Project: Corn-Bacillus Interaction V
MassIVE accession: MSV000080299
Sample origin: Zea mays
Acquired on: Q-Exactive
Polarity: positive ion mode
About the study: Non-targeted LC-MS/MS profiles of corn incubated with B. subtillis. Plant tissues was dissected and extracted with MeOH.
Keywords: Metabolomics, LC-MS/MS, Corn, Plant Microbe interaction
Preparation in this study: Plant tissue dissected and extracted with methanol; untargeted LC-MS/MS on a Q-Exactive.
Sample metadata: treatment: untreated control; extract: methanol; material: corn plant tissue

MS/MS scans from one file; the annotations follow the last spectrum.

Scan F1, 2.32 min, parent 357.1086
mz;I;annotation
95.0492;10;C6H7O+
119.0492;39;C8H7O+
123.0441;70;C7H7O2+
124.0475;6;
146.0601;12;C9H8NO+
147.0441;43;C9H7O2+
150.0549;10;C8H8NO2+
165.0547;44;C9H9O3+
166.0493;33;C8H8NO3+
193.0608;100;C9H9N2O3+
194.0642;12;
311.1018;8;C17H15N2O4+
329.1131;6;C17H17N2O5+
357.1082;61;C18H17N2O6+ precursor
Scan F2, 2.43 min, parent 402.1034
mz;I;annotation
110.0600;9;C6H8NO+
138.0551;4;
152.0706;10;C8H10NO2+
165.0660;4;
166.0499;35;C8H8NO3+
179.0815;11;
194.0448;100;C9H8NO4+
195.0482;12;
209.0924;4;
212.0585;4;
219.0767;9;
236.1029;33;
344.1243;7;
358.1399;11;
Scan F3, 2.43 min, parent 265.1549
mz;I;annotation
98.0965;14;C6H12N+
138.0549;11;C7H8NO2+
139.0632;3;
140.0709;4;
152.0702;4;C8H10NO2+
166.0500;5;C8H8NO3+
208.1333;100;C12H18NO2+
209.1365;17;
218.1172;4;C13H16NO2+
239.1184;7;
247.1440;19;C14H19N2O2+
248.1479;3;
249.1024;3;
265.1561;9;C14H21N2O3+ precursor
Scan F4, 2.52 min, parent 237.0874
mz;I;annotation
137.0472;7;
150.0550;3;
178.0499;9;C9H8NO3+
179.1066;2;
181.0366;3;
191.0815;43;C10H11N2O2+
192.0850;6;
196.0605;100;C9H10NO4+
197.0640;12;
197.1169;5;
220.0608;4;C11H10NO4+
237.0871;16;C11H13N2O4+ precursor
Scan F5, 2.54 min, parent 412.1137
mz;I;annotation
147.0030;24;
153.0930;18;C6H14FO3+
166.0500;34;
194.0475;31;
194.1176;100;C11H16NO2+
229.0621;18;
247.0741;23;
267.0262;25;
339.0956;83;C16H17F2N2O2S+
340.1041;20;C16H18F2N2O2S+•
380.1752;20;
393.1035;24;
394.1013;37;C18H18F2N3O3S+
412.1115;35;C18H20F2N3O4S+ precursor
Scan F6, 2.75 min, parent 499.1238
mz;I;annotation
135.0457;7;
140.0702;5;
145.0300;7;
163.0391;100;C9H7O3+
164.0427;12;
319.0816;15;C16H15O7+
320.0903;2;
Scan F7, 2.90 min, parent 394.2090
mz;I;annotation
81.0706;3;
87.0449;3;
89.0605;8;
133.0874;3;
150.0289;2;
152.0569;100;C5H6N5O+
193.1238;3;
194.0455;13;
208.0989;3;
225.1511;2;
229.0610;3;
244.0991;3;
249.9907;2;
291.1743;4;
Scan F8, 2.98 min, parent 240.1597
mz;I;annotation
86.0606;5;C4H8NO+
96.0809;18;C6H10N+
98.0971;5;C6H12N+
103.0761;3;
109.1021;5;C8H13+
124.0757;49;C7H10NO+
140.0724;7;
150.1297;8;
153.0789;10;
194.1566;9;
194.9464;6;
204.1392;11;C13H18NO+
222.1489;100;C13H20NO2+
223.1556;19;C13H21NO2+•
Scan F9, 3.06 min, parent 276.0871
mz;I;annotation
84.9607;8;
188.0735;10;
213.9253;7;
216.0659;60;C12H10NO3+
217.0717;17;
230.0849;9;
230.1198;6;
244.0602;35;C13H10NO4+
245.0698;13;C13H11NO4+•
248.0923;13;C13H14NO4+
258.0760;89;C14H12NO4+
258.1161;9;
259.0832;13;C14H13NO4+•
276.0866;100;C14H14NO5+ precursor
Scan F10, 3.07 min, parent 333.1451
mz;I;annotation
168.1022;7;C9H14NO2+
210.0947;3;
227.1182;10;C14H15N2O+
240.0932;5;
241.0972;29;C14H13N2O2+
242.1010;5;
255.0758;3;
255.1129;100;C15H15N2O2+
256.1163;22;
257.1299;4;
283.1076;53;C16H15N2O3+
284.1106;11;
301.1179;47;C16H17N2O4+
302.1211;10;
Scan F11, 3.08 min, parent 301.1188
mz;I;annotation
210.0945;3;
213.1059;6;
226.0778;5;
227.1181;14;C14H15N2O+
240.0890;11;C14H12N2O2+•
241.0974;50;C14H13N2O2+
242.1011;10;
255.0881;5;
255.1129;100;C15H15N2O2+
256.1180;19;
283.0827;6;
283.1079;59;C16H15N2O3+
284.1121;13;
301.1194;15;C16H17N2O4+ precursor
Scan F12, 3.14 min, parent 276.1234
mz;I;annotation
81.0701;6;C6H9+
93.0700;23;C7H9+
138.0551;8;C7H8NO2+
139.0630;15;C7H9NO2+•
150.0553;8;C8H8NO2+
162.0554;7;C9H8NO2+
215.0971;7;
229.0735;12;C13H11NO3+•
230.0835;5;
230.1177;41;C14H16NO2+
231.1211;8;
240.1022;10;C15H14NO2+
258.1124;100;C15H16NO3+
259.1159;17;

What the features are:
F1 (357.1086): C18H17N2O6+; most likely C18H16N2O6 as [M+H]+. No structure assigned. Class: Carboxylic acids and derivatives. Confidence 0.72.
F2 (402.1034): C16H20NO11+; most likely C16H19NO11 as [M+H]+. No structure assigned. Confidence 0.94.
F3 (265.1549): Ion formula probably C14H21N2O3+.
F4 (237.0874): The ion is C11H13N2O4+.
F5 (412.1137): Best formula C18H19F2N3O4S as [M+H]+; not identified further.
F6 (499.1238): C25H24O12, seen as [M+H-H2O]+. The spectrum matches Isochlorogenic acid A, O=C(C=Cc1ccc(O)c(O)c1)OC1CC(O)(C(=O)O)CC(OC(=O)C=Cc2ccc(O)c(O)c2)C1O (MSI level 2). The spectrum does not separate it from Cynarin (O=C(C=Cc1ccc(O)c(O)c1)OC1CC(OC(=O)C=Cc2ccc(O)c(O)c2)(C(=O)O)CC(O)C1O). Class: Organooxygen compounds.
F7 (394.2090): C18H28N5O5+; most likely C18H27N5O5 as [M+H]+. No structure assigned. Class: Purine nucleosides.
Chance of each structure for C18H27N5O5 [M+H]+: CCCCCCCC(=O)Nc1nc2c(ncn2C2CC(O)C(CO)O2)c(=O)[nH]1 (in silico) 0.15; CCCCCCCC(=O)C1(n2cnc3c(=O)[nH]c(N)nc32)CC(O)C(CO)O1 0.04; Nc1nc2c(ncn2CCC(CO)(CO)COC(=O)C2CCCCC2)c(=O)[nH]1 0.04; other 0.77
F8 (240.1597): C13H22NO3+; most likely C13H21NO3 as [M+H]+. No structure assigned. Confidence 0.92.
F9 (276.0871): The ion is C14H14NO5+. Confidence 0.94.
F10 (333.1451): C17H21N2O5+; most likely C17H20N2O5 as [M+H]+. No structure assigned. Confidence 0.95.
F11 (301.1188): The ion is C16H17N2O4+.
F12 (276.1234): C15H18NO4+; most likely C15H17NO4 as [M+H]+. No structure assigned. Confidence 0.95.
